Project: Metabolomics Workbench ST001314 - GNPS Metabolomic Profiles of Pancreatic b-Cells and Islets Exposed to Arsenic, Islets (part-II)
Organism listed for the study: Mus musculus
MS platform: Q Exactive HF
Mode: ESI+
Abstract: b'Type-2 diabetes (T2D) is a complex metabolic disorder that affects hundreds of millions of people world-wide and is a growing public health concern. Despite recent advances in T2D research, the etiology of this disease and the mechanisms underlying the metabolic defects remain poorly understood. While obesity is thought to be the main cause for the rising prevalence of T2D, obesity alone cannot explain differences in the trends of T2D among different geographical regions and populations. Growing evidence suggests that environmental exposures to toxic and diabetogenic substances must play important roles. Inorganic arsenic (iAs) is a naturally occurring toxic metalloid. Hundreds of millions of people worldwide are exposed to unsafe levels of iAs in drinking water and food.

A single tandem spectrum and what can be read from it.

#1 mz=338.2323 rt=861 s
intense	60.0809 [C3H10N+]
Call: The ion is C19H32NO4+. Estimated probability 0.93.
